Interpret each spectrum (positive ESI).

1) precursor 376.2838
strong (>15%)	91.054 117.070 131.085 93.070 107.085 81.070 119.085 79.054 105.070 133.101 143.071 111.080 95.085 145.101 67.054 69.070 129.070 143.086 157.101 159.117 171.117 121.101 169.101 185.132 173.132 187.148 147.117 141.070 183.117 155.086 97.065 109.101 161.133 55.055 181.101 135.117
Ion formula C23H38NO3+; adduct and structure open. Estimated probability 0.99. Retention 5.3 min.
Fragment ions: 55.055 = C4H7+ | 67.054 = C5H7+ | 69.070 = C5H9+ | 79.054 = C6H7+ | 81.070 = C6H9+ | 91.054 = C7H7+ | 93.070 = C7H9+ | 95.085 = C7H11+ | 97.065 = C6H9O+ | 105.070 = C8H9+ | 107.085 = C8H11+ | 109.101 = C8H13+ | 111.080 = C7H11O+ | 117.070 = C9H9+ | 119.085 = C9H11+ | 121.101 = C9H13+ | 129.070 = C10H9+ | 131.085 = C10H11+ | 133.101 = C10H13+ | 135.117 = C10H15+ | 141.070 = C11H9+ | 143.071 = C7H11O3+ | 143.086 = C11H11+ | 145.101 = C11H13+ | 147.117 = C11H15+ | 155.086 = C12H11+ | 157.101 = C12H13+ | 159.117 = C12H15+ | 161.133 = C12H17+ | 169.101 = C13H13+ | 171.117 = C13H15+ | 173.132 = C13H17+ | 181.101 = C14H13+ | 183.117 = C14H15+ | 185.132 = C14H17+ | 187.148 = C14H19+

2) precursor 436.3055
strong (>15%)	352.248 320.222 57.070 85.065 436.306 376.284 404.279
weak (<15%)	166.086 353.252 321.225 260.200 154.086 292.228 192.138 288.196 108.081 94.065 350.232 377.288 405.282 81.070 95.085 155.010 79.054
Ion formula C25H42NO5+; adduct and structure open. Estimated probability 0.97. Retention 5.4 min.
Fragment ions: 57.070 = C4H9+ | 85.065 = C5H9O+ | 108.081 = C7H10N+ | 154.086 = C8H12NO2+ | 166.086 = C9H12NO2+ | 192.138 = C12H18NO+ | 260.200 = C17H26NO+ | 288.196 = C18H26NO2+ | 292.228 = C18H30NO2+ | 320.222 = C19H30NO3+ | 352.248 = C20H34NO4+ (C5H8O lost) | 376.284 = C23H38NO3+ (C2H4O2 lost) | 404.279 = C24H38NO4+ (CH4O lost) | 436.306 = C25H42NO5+ (precursor)

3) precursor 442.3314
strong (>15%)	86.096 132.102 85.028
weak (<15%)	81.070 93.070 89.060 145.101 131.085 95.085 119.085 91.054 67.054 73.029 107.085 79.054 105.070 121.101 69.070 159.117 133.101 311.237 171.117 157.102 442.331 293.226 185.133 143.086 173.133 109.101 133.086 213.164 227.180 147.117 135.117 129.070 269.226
Ion C28H44NO3+, likely [M+H]+ of C28H43NO3; structure open. Class: Carboxylic acids and derivatives. Estimated probability 0.93. Retention 5.3 min.
Fragment ions: 67.054 = C5H7+ | 69.070 = C5H9+ | 73.029 = C3H5O2+ | 79.054 = C6H7+ | 81.070 = C6H9+ | 85.028 = C4H5O2+ | 86.096 = C5H12N+ | 91.054 = C7H7+ | 93.070 = C7H9+ | 95.085 = C7H11+ | 105.070 = C8H9+ | 107.085 = C8H11+ | 109.101 = C8H13+ | 119.085 = C9H11+ | 121.101 = C9H13+ | 129.070 = C10H9+ | 131.085 = C10H11+ | 132.102 = C6H14NO2+ | 133.101 = C10H13+ | 135.117 = C10H15+ | 143.086 = C11H11+ | 145.101 = C11H13+ | 147.117 = C11H15+ | 157.102 = C12H13+ | 159.117 = C12H15+ | 171.117 = C13H15+ | 173.133 = C13H17+ | 185.133 = C14H17+ | 213.164 = C16H21+ | 227.180 = C17H23+ | 269.226 = C20H29+ | 293.226 = C22H29+ | 311.237 = C22H31O+ | 442.331 = C28H44NO3+ (precursor)

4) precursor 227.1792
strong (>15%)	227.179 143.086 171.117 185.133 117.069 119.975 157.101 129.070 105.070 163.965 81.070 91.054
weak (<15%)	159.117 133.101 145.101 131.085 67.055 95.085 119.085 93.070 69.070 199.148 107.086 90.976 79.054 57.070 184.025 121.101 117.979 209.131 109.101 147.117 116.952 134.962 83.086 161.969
Ion formula C17H23+; adduct and structure open. Estimated probability 1.00. Retention 5.3 min.
Fragment ions: 57.070 = C4H9+ | 67.055 = C5H7+ | 69.070 = C5H9+ | 79.054 = C6H7+ | 81.070 = C6H9+ | 83.086 = C6H11+ | 91.054 = C7H7+ | 93.070 = C7H9+ | 95.085 = C7H11+ | 105.070 = C8H9+ | 107.086 = C8H11+ | 109.101 = C8H13+ | 117.069 = C9H9+ | 119.085 = C9H11+ | 121.101 = C9H13+ | 129.070 = C10H9+ (C7H14 lost) | 131.085 = C10H11+ (C7H12 lost) | 133.101 = C10H13+ (C7H10 lost) | 143.086 = C11H11+ (C6H12 lost) | 145.101 = C11H13+ (C6H10 lost) | 147.117 = C11H15+ (C6H8 lost) | 157.101 = C12H13+ (C5H10 lost) | 159.117 = C12H15+ (C5H8 lost) | 171.117 = C13H15+ (C4H8 lost) | 185.133 = C14H17+ (C3H6 lost) | 199.148 = C15H19+ (C2H4 lost) | 227.179 = C17H23+ (precursor)

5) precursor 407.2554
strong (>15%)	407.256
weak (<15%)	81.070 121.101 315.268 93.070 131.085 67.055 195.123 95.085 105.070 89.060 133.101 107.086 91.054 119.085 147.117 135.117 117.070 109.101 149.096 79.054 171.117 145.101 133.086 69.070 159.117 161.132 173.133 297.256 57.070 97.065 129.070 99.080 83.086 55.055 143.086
Ion formula C25H36NaO3+; adduct and structure open. Another ion of the same compound would help confirm this. Estimated probability 0.96. Retention 5.4 min.
Fragment ions: 55.055 = C4H7+ | 57.070 = C4H9+ | 67.055 = C5H7+ | 69.070 = C5H9+ | 79.054 = C6H7+ | 81.070 = C6H9+ | 83.086 = C6H11+ | 91.054 = C7H7+ | 93.070 = C7H9+ | 95.085 = C7H11+ | 97.065 = C6H9O+ | 99.080 = C6H11O+ | 105.070 = C8H9+ | 107.086 = C8H11+ | 109.101 = C8H13+ | 117.070 = C9H9+ | 119.085 = C9H11+ | 121.101 = C9H13+ | 129.070 = C10H9+ | 131.085 = C10H11+ | 133.101 = C10H13+ | 135.117 = C10H15+ | 143.086 = C11H11+ | 145.101 = C11H13+ | 147.117 = C11H15+ | 149.096 = C10H13O+ | 159.117 = C12H15+ | 161.132 = C12H17+ | 171.117 = C13H15+ | 173.133 = C13H17+ | 315.268 = C22H35O+ (C3HNaO2 lost) | 407.256 = C25H36NaO3+ (precursor)

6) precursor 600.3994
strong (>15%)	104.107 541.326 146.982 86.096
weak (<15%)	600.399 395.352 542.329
Lipid LPC 22:1 (C30H60NO7P, [M+Na]+); chains and positions are not fixed. Estimated probability 0.94. Retention 5.4 min.
Fragment ions: 86.096 = C5H12N+ | 104.107 = C5H14NO+ | 146.982 = C2H5NaO4P+ | 395.352 = C25H47O3+ | 541.326 = C27H51NaO7P+ (C3H9N lost) | 600.399 = C30H60NNaO7P+ (precursor)

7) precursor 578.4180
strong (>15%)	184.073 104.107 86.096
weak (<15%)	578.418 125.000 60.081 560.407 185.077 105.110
[M+H]+ of LPC 22:1, C30H60NO7P (rule-based lipid annotation). Retention 5.4 min.
Fragment ions: 60.081 = C3H10N+ | 86.096 = C5H12N+ | 104.107 = C5H14NO+ | 125.000 = C2H6O4P+ | 184.073 = C5H15NO4P+ | 560.407 = C30H59NO6P+ (H2O lost) | 578.418 = C30H61NO7P+ (precursor)

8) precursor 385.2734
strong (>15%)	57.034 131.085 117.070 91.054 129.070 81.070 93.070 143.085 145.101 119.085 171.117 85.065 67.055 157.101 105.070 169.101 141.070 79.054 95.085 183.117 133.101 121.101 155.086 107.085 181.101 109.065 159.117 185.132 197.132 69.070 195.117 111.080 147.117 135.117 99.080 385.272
Ion formula C25H37O3+; adduct and structure open. Estimated probability 0.98. Retention 5.4 min.
Fragment ions: 57.034 = C3H5O+ | 67.055 = C5H7+ | 69.070 = C5H9+ | 79.054 = C6H7+ | 81.070 = C6H9+ | 85.065 = C5H9O+ | 91.054 = C7H7+ | 93.070 = C7H9+ | 95.085 = C7H11+ | 99.080 = C6H11O+ | 105.070 = C8H9+ | 107.085 = C8H11+ | 109.065 = C7H9O+ | 111.080 = C7H11O+ | 117.070 = C9H9+ | 119.085 = C9H11+ | 121.101 = C9H13+ | 129.070 = C10H9+ | 131.085 = C10H11+ | 133.101 = C10H13+ | 135.117 = C10H15+ | 141.070 = C11H9+ | 143.085 = C11H11+ | 145.101 = C11H13+ | 147.117 = C11H15+ | 155.086 = C12H11+ | 157.101 = C12H13+ | 159.117 = C12H15+ | 169.101 = C13H13+ | 171.117 = C13H15+ | 181.101 = C14H13+ | 183.117 = C14H15+ | 185.132 = C14H17+ | 195.117 = C15H15+ | 197.132 = C15H17+ | 385.272 = C25H37O3+ (precursor)

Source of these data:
Source given for the study: environmental samples
Acquired on: Q Exactive
Preparation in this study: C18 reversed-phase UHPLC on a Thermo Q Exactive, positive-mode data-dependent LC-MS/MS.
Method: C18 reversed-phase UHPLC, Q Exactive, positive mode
Title: EMP 500 Metabolomics
Tags: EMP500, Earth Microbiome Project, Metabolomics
